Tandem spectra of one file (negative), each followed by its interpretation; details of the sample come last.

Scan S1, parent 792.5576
strong (>30%): 255.2335 [C16H31O2-] 283.2653 [C18H35O2-] 329.2496 [C22H33O2-]
medium (5-30%): 59.0125 61.9870 92.0730 227.2015 [C14H27O2-] 253.2182 [C16H29O2-] 256.2371 267.2331 [C17H31O2-] 277.2177 [C18H29O2-] 279.2336 [C18H31O2-] 281.2484 [C18H33O2-] 285.2591 [C21H33-] 305.2476 330.2531 480.3116 [C23H47NO7P-] 718.5407 719.5410 [C43H76O6P- loss of C2H3NO2] 792.5579 [precursor]
weak (<5%): 140.0112 168.0426 [C4H11NO4P-] 269.2491 [C17H33O2-] 284.2688 301.2178 [C20H29O2-] 481.3134 716.5762 724.5302
Annotation: PE 18:0_22:5, C45H80NO8P, [M-H]-; phosphatidylethanolamine by its class-specific fragments. Chain lengths come from the fragments; sn-positions and double-bond positions are open. tR 14.0 min. Energy setting: 24.

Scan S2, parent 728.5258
strong (>30%): 267.2341 [C17H31O2-] 279.2334 [C18H31O2-] 281.2495 [C18H33O2-]
medium (5-30%): 92.0716 [C3H10NO2-] 92.0771 265.2172 [C17H29O2-] 268.2367 269.2495 [C17H33O2-] 280.2368 282.2524 290.8860 293.2489 [C19H33O2-] 593.6883 728.5262 [precursor]
weak (<5%): 95.0369 110.0763 188.8601 196.0393 [C5H11NO5P-] 268.8504
Annotation: Level 3: PE 35:2 | C40H76NO8P | [M-H]-. Only the total of carbons and double bonds is known. tR 13.7 min. Energy setting: 24.

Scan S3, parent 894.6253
strong (>30%): 92.0747 127.0004 283.2658 [C18H35O2-] 329.2495 [C22H33O2-] 820.5841
medium (5-30%): 69.9327 83.0237 118.1315 281.2461 304.7314 388.2089 [C29H26N-] 446.4028 565.3263 736.0147
Annotation: PC 18:0_22:5, C48H86NO8P, [M+CH3COO]-; phosphatidylcholine by its class-specific fragments. Double-bond positions are not determined. tR 13.7 min. Energy setting: 24.

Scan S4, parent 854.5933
strong (>30%): 283.2650 [C18H35O2-] 303.2338 [C20H31O2-]
medium (5-30%): 61.9871 112.9847 257.2269 281.2499 [C18H33O2-] 284.2686 301.2184 [C20H29O2-] 302.2234 304.2362 305.2491 [C20H33O2-] 329.2489 [C22H33O2-] 508.3445 778.5767 [C45H81NO7P- loss of C2H4O3] 779.5752 780.5868 794.5741 [C45H81NO8P- loss of C2H4O2] 795.5742
weak (<5%): 92.0723 [C3H10NO2-] 133.0954 154.8701 168.0431 [C4H11NO4P-] 224.0687 279.2330 306.2513 331.2647 [C22H35O2-] 361.9373 707.3699
Annotation: Lipid: PC 38:4 (C46H84NO8P, [M+HCOO]-). tR 13.7 min. Energy setting: 24.

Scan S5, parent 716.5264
strong (>30%): 255.2334 [C16H31O2-] 281.2495 [C18H33O2-]
medium (5-30%): 61.9868 79.0089 92.0760 140.0109 165.0434 253.2184 [C16H29O2-] 256.2380 267.2332 [C17H31O2-] 279.2341 [C18H31O2-] 282.2525 288.1126 339.9517 479.7268 716.5231 [precursor]
weak (<5%): 77.8744
Annotation: Level 3: PE 16:0_18:1 | C39H76NO8P | [M-H]-. Chain lengths come from the fragments; sn-positions and double-bond positions are open. tR 13.7 min. Energy setting: 24.

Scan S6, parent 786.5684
strong (>30%): 279.2336 [C18H31O2-]
medium (5-30%): 277.2195 280.2368 281.2495 [C18H33O2-] 446.3044 [C23H45NO5P-] 464.3136 726.5449 [C41H77NO7P- loss of C2H4O2] 727.5488
weak (<5%): 253.2171
Annotation: Likely formula C42H80NO7P ([M+HCOO]-, ion C43H81NO9P-). tR 13.6 min. Energy setting: 24.

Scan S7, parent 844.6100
strong (>30%): 281.2493 [C18H33O2-]
medium (5-30%): 59.0125 279.2337 [C18H31O2-] 282.2526 283.2652 [C18H35O2-] 770.5732 [C43H81NO8P- loss of C3H6O2] 771.5766
weak (<5%): 280.2366 506.3274
Annotation: Fragments are those of a phosphatidylcholine. Mass fits PC 18:1_18:1, C44H84NO8P, as [M+CH3COO]-. Double-bond positions are not determined. tR 13.9 min. Energy setting: 24.

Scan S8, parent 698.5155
strong (>30%): 279.2336 [C18H31O2-]
medium (5-30%): 280.2369 436.2848 [C21H43NO6P-] 698.5145 [precursor]
weak (<5%): 253.2174 [C16H29O2-] 418.2733
Annotation: Likely formula C39H74NO7P ([M-H]-, ion C39H73NO7P-). tR 13.8 min. Energy setting: 24.

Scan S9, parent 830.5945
strong (>30%): 281.2494 [C18H33O2-]
medium (5-30%): 279.2337 [C18H31O2-] 282.2528 283.2650 [C18H35O2-] 770.5732 [C43H81NO8P- loss of C2H4O2] 771.5775
weak (<5%): 280.2368 506.3243
Annotation: Level 3: PC 18:1_18:1 | C44H84NO8P | [M+HCOO]-. Chain lengths come from the fragments; sn-positions and double-bond positions are open. tR 13.9 min. Energy setting: 24.

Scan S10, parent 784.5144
strong (>30%): 253.2180 [C16H29O2-] 255.2331 [C16H31O2-] 281.2494 [C18H33O2-] 283.2655 [C18H35O2-] 716.5208
medium (5-30%): 61.9871 83.0234 92.0765 154.8662 224.0792 615.3651 [C30H57NaO9P-] 717.5261
Annotation: Composition C40H76NNaO10P-; not identified further. This ion alone may not settle the call. tR 14.1 min. Energy setting: 24.

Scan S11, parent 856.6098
strong (>30%): 279.2334 [C18H31O2-] 281.2496 [C18H33O2-] 305.2502 [C20H33O2-] 307.2654 [C20H35O2-] 796.5929
medium (5-30%): 61.9869 92.0715 [C3H10NO2-] 92.0769 112.9844 127.0004 168.0426 [C4H11NO4P-] 176.1770 255.2342 [C16H31O2-] 280.2366 282.2521 283.2661 284.2691 293.2544 301.1822 [C19H25O3-] 303.2346 306.2537 309.2811 [C20H37O2-] 537.9964 797.5886
Annotation: Composition C47H87NO10P-; not identified further. tR 14.0 min. Energy setting: 24.

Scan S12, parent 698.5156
strong (>30%): 279.2337 [C18H31O2-]
medium (5-30%): 280.2372 436.2853 [C21H43NO6P-] 698.5156 [precursor]
weak (<5%): 253.2171 [C16H29O2-] 418.2728
Annotation: Likely formula C39H74NO7P ([M-H]-, ion C39H73NO7P-). tR 14.0 min. Energy setting: 24.

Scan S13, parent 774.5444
strong (>30%): 281.2495 [C18H33O2-] 283.2434 [C21H31-] 327.2338 [C22H31O2-] 715.5769
medium (5-30%): 92.0771 140.0115 [C2H7NO4P-] 168.0431 [C4H11NO4P-] 229.1975 [C17H25-] 253.2180 [C16H29O2-] 255.2337 [C16H31O2-] 267.2339 [C17H31O2-] 282.2534 284.2477 328.2369 329.2479 446.3059 [C23H45NO5P-] 464.3156 [C23H47NO6P-] 465.3200 714.5511 774.5436 [precursor]
weak (<5%): 78.9579 92.0716 [C3H10NO2-] 196.0384 [C5H11NO5P-]
Annotation: Ion C45H77NO7P-; neutral C45H78NO7P, RDBE 8; structure open. tR 14.1 min. Energy setting: 24.

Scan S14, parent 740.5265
strong (>30%): 277.2177 [C18H29O2-] 279.2335 [C18H31O2-] 281.2493 [C18H33O2-]
medium (5-30%): 92.0753 140.0112 [C2H7NO4P-] 196.0380 [C5H11NO5P-] 253.2181 [C16H29O2-] 255.2342 [C16H31O2-] 278.2224 280.2386 282.2520 283.2647 [C18H35O2-] 303.2352 305.2476 740.5278 [precursor]
weak (<5%): 81.9606 116.0844 227.2012 [C14H27O2-] 721.9133
Annotation: phosphatidylethanolamine; PE 36:3; C41H76NO8P; [M-H]-. Only the total of carbons and double bonds is known. tR 13.6 min. Energy setting: 24.

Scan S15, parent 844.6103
strong (>30%): 279.2338 [C18H31O2-] 281.2494 [C18H33O2-]
medium (5-30%): 59.0125 280.2371 282.2528 283.2650 [C18H35O2-] 770.5737 [C43H81NO8P- loss of C3H6O2] 771.5765
weak (<5%): 83.0239 168.0425 506.3260 [C25H49NO7P-]
Annotation: [M+CH3COO]- of PC 18:1_18:1, C44H84NO8P (rule-based lipid annotation). tR 14.1 min. Energy setting: 24.

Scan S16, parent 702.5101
strong (>30%): 61.9871 253.2177 [C16H29O2-] 255.2335 [C16H31O2-] 267.2337 [C17H31O2-] 279.2339 [C18H31O2-] 280.2371 281.2403
medium (5-30%): 140.0105 241.2195 254.2211 268.2378 269.2505 282.2453 388.7779 623.5656 702.5153 [precursor]
Annotation: Composition C38H73NO8P-; not identified further. tR 13.6 min. Energy setting: 24.

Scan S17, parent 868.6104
strong (>30%): 83.0237 283.2640 [C18H35O2-] 303.2337 [C20H31O2-] 794.5743 [C45H81NO8P- loss of C3H6O2]
medium (5-30%): 61.9868 118.0972 127.0006 255.2338 [C16H31O2-] 281.2496 [C18H33O2-] 284.2657 304.2370 305.2489 [C20H33O2-] 331.2653 [C22H35O2-] 332.2682 343.7892 508.3417 [C25H51NO7P-] 651.6213 795.5717
Annotation: [M+CH3COO]- of PC 38:4, C46H84NO8P (rule-based lipid annotation). tR 13.7 min. Energy setting: 24.

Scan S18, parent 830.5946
strong (>30%): 279.2338 [C18H31O2-] 281.2494 [C18H33O2-]
medium (5-30%): 280.2369 282.2529 283.2649 [C18H35O2-] 770.5726 [C43H81NO8P- loss of C2H4O2] 771.5768
weak (<5%): 506.3245
Annotation: phosphatidylcholine; PC 18:1_18:1; C44H84NO8P; [M+HCOO]-. Chain lengths come from the fragments; sn-positions and double-bond positions are open. tR 14.1 min. Energy setting: 24.

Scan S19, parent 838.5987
strong (>30%): 301.2181 [C20H29O2-] 329.2489 [C22H33O2-] 778.5789 [C45H81NO7P- loss of C2H4O2]
medium (5-30%): 92.0717 [C3H10NO2-] 92.0779 121.0285 255.2340 [C16H31O2-] 257.2273 [C19H29-] 283.2432 [C21H31-] 301.1859 302.2220 303.2323 327.2342 [C22H31O2-] 330.2540 494.3611 [C29H50O6-•] 628.7230 652.9376 779.5859 [C45H82NO7P-•]
weak (<5%): 61.9869 202.9657 331.2649 [C22H35O2-]
Annotation: Likely formula C46H84NO7P ([M+HCOO]-, ion C47H85NO9P-). tR 13.8 min. Energy setting: 24.

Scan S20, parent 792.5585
strong (>30%): 255.2335 [C16H31O2-] 283.2651 [C18H35O2-] 329.2495 [C22H33O2-]
medium (5-30%): 59.0125 61.9871 140.0110 227.2022 [C14H27O2-] 253.2180 [C16H29O2-] 256.2367 267.2332 [C17H31O2-] 279.2341 [C18H31O2-] 281.2489 [C18H33O2-] 284.2685 285.2589 [C21H33-] 305.2488 [C20H33O2-] 330.2533 480.3119 [C23H47NO7P-] 718.5399 719.5439 792.5549 [precursor]
weak (<5%): 196.0382 [C5H11NO5P-] 462.2997
Annotation: PE 18:0_22:5, C45H80NO8P, [M-H]-; phosphatidylethanolamine by its class-specific fragments. tR 13.8 min. Energy setting: 24.

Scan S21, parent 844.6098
strong (>30%): 281.2494 [C18H33O2-]
medium (5-30%): 59.0125 282.2528 770.5735 [C43H81NO8P- loss of C3H6O2] 771.5765
weak (<5%): 61.9871 279.2339 [C18H31O2-] 506.3247
Annotation: [M+CH3COO]- of PC 18:1_18:1, C44H84NO8P (rule-based lipid annotation). Double-bond positions are not determined. tR 13.6 min. Energy setting: 24.

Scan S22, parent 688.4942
strong (>30%): 253.2176 [C16H29O2-] 255.2329 [C16H31O2-]
medium (5-30%): 52.9994 81.9825 204.0308 [C10H6NO4-] 282.7848
Annotation: Lipid PE 32:1 (C37H72NO8P, [M-H]-); chains and positions are not fixed. tR 13.6 min. Energy setting: 24.

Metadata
Species: Homo sapiens
Mass spectrometer: Thermo Q Exactive Orbitrap
Preparation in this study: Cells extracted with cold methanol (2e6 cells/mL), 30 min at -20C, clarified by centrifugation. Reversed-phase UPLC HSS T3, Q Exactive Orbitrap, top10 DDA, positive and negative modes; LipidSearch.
Strain: THP1
Genotype: IFITM3 overexpression
Material: cultured cells
Run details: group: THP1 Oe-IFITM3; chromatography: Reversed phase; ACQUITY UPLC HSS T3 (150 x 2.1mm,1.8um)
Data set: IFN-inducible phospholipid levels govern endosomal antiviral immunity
